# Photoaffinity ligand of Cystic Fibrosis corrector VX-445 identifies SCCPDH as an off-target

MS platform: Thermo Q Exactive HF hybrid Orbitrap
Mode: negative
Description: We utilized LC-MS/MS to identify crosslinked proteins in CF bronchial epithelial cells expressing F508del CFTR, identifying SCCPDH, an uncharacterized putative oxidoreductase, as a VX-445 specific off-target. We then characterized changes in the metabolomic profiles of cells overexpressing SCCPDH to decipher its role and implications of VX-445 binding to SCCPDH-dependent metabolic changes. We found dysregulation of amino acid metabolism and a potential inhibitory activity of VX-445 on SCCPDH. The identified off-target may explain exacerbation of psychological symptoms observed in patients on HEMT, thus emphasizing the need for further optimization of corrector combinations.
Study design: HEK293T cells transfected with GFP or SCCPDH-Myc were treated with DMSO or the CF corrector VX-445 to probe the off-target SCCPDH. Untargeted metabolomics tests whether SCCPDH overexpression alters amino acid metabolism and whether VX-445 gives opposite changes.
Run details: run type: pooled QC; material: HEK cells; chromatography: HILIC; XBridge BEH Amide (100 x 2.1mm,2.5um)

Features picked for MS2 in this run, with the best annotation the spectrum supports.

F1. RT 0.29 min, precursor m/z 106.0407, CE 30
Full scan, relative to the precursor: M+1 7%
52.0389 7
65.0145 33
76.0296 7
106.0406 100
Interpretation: Ion C5H4N3-, likely [M-H]- of C5H5N3; structure open. (p = 0.91).
Structure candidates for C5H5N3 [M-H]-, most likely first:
  5H-imidazo[1,2-b]pyrazole, c1cn2[nH]ccc2n1: 0.08
  6-methyl-1,2,4-triazacyclohepta-2,3,5,7-tetraene, CC1=CN=C=NN=C1: 0.03
  not listed: 0.89

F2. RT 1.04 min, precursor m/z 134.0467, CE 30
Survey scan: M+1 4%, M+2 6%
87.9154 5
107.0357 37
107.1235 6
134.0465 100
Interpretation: Ion C5H4N5-, likely [M-H]- of C5H5N5; structure open. (p = 0.95).
Structure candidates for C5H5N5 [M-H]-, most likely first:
  Adenine, Nc1nc[nH]c2ncnc1-2: 0.48
  not listed: 0.52

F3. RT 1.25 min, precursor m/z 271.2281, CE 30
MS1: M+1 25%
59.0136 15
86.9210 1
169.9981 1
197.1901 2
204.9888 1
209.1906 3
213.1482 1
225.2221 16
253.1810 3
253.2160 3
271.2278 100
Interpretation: Ion formula C16H31O3-; adduct and structure open. (p = 0.99)

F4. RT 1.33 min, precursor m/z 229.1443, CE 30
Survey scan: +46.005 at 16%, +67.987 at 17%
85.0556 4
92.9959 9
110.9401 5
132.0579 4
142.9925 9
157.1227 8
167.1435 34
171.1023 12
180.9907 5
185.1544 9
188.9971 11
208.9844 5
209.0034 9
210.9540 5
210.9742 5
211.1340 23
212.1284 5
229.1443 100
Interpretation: Ion C12H21O4-, likely [M-H]- of C12H22O4; structure open. (p = 0.96).
Structure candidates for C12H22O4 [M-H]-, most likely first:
  Dodecanedioic acid, O=C(O)CCCCCCCCCCC(=O)O: 0.18
  2,3-dimethyldecanedioic acid, CC(CCCCCCC(=O)O)C(C)C(=O)O: 0.04
  not listed: 0.78

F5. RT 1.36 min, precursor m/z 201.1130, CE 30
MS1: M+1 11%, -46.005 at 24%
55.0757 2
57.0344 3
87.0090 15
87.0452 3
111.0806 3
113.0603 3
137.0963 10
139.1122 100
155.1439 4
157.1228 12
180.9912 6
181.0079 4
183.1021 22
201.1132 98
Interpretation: Ion formula C10H17O4-; adduct and structure open. Class: Fatty Acyls. (p = 0.99)

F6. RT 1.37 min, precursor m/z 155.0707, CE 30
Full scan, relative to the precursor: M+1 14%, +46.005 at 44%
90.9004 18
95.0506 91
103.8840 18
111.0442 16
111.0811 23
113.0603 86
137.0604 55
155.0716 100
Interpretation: Ion formula C8H11O3-; adduct and structure open. (p = 1.00)

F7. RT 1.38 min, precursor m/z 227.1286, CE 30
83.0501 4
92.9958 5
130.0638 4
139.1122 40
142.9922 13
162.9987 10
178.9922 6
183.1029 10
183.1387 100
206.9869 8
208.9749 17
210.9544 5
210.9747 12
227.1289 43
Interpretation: Ion C12H19O4-, likely [M-H]- of C12H20O4; structure open. (p = 0.99).
Structure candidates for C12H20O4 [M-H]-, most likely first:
  5-Heptyltetrahydro-2-oxo-3-furancarboxylic acid, CCCCCCCC1CC(C(=O)O)C(=O)O1: 0.05
  CCCCCCC1C(=O)OC(C)C1C(=O)O (in silico): 0.05
  not listed: 0.90

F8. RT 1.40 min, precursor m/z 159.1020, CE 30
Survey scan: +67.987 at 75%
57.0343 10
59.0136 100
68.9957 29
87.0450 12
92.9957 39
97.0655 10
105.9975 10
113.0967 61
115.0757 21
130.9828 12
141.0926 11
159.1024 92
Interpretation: Ion formula C8H15O3-; adduct and structure open. (p = 0.99)

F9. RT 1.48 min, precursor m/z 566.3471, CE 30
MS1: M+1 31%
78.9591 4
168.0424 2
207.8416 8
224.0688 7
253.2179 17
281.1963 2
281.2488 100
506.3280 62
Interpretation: Fragments are those of a lysophosphatidylcholine. Mass fits LPC 18:1, C26H52NO7P, as [M+HCOO]-.

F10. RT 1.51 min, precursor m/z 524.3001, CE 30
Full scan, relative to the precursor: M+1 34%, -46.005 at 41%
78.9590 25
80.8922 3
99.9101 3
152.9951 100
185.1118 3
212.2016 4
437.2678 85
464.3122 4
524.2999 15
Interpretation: Ion formula C24H47NO9P-; adduct and structure open. Class: Glycerophospholipids. (p = 1.00)

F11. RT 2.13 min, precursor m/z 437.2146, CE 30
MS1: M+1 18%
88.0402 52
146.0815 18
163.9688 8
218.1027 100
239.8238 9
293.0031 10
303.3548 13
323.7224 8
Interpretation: Ion formula C18H33N2O10-; adduct and structure open. Class: Organooxygen compounds. (p = 1.00)

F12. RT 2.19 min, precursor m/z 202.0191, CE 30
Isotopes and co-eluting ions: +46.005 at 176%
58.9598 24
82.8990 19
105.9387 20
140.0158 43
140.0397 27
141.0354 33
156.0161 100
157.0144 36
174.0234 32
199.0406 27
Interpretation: No annotation.
